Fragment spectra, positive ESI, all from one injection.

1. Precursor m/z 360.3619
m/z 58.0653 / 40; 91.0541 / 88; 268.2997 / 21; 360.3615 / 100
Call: Cetalkonium, CCCCCCCCCCCCCCCC[N+](C)(C)Cc1ccccc1 or a close isomer (C25H46N, [M]+). Class: Benzene and substituted derivatives. Estimated probability 0.97. RT = 450 s.
Assigned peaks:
360.3615 = C25H46N+ (precursor)
268.2997 = C18H38N+ (loss of C7H8)
91.0541 = C7H7+
58.0653 = C3H8N+
Possible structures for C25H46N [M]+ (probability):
97% Cetalkonium, CCCCCCCCCCCCCCCC[N+](C)(C)Cc1ccccc1
3% not listed

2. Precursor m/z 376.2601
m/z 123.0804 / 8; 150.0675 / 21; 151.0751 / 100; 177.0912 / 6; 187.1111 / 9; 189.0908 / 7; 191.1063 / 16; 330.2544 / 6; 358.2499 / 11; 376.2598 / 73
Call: C21H34N3O3+; most likely C21H33N3O3 as [M+H]+. No structure assigned. Estimated probability 0.71. RT = 465 s.
Assigned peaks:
376.2598 = C21H34N3O3+ (precursor)
358.2499 = C21H32N3O2+ (loss of H2O)
330.2544 = C20H32N3O+ (loss of CH2O2)
191.1063 = C12H15O2+
189.0908 = C12H13O2+
187.1111 = C13H15O+
177.0912 = C11H13O2+
151.0751 = C9H11O2+
150.0675 = C9H10O2+•
123.0804 = C8H11O+

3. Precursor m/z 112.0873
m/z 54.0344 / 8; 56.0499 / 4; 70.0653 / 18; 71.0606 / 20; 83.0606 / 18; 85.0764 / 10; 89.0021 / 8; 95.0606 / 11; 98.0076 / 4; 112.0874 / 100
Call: Level 3: C5H9N3 | [M+H]+ | Betazole or isomer | NCCc1cc[nH]n1. Compound class: Organoheterocyclic compounds > Azoles. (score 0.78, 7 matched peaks). RT = 482 s.
Assigned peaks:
112.0874 = C5H10N3+ (precursor)
95.0606 = C5H7N2+ (loss of NH3)
85.0764 = C4H9N2+ (loss of HCN)
71.0606 = C3H7N2+ (loss of C2H3N)
70.0653 = C4H8N+ (loss of CH2N2)

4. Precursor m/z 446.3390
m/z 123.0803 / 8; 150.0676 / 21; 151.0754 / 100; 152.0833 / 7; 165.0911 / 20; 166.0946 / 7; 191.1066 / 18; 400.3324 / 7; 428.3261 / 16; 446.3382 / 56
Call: C26H44N3O3+ fits the precursor and fragments; [M+H]+ of C26H43N3O3. Structure not assigned. RT = 535 s.
Assigned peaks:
446.3382 = C26H44N3O3+ (precursor)
428.3261 = C26H42N3O2+ (loss of H2O)
400.3324 = C25H42N3O+ (loss of CH2O2)
191.1066 = C12H15O2+
165.0911 = C10H13O2+
151.0754 = C9H11O2+
150.0676 = C9H10O2+•
123.0803 = C8H11O+

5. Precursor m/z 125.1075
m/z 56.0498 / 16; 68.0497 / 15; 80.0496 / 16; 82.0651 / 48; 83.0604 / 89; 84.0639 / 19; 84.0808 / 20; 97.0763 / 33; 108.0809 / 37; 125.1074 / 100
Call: Ion formula C7H13N2+; adduct and structure open. Estimated probability 0.98. RT = 580 s.
Assigned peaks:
125.1074 = C7H13N2+ (precursor)
108.0809 = C7H10N+ (loss of NH3)
97.0763 = C5H9N2+ (loss of C2H4)
84.0808 = C5H10N+ (loss of C2H3N)
83.0604 = C4H7N2+ (loss of C3H6)
82.0651 = C5H8N+ (loss of C2H5N)
80.0496 = C5H6N+ (loss of C2H7N)
68.0497 = C4H6N+ (loss of C3H7N)
56.0498 = C3H6N+ (loss of C4H7N)

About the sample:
Sample origin: Mus musculus
Acquired on: Q Exactive
Title: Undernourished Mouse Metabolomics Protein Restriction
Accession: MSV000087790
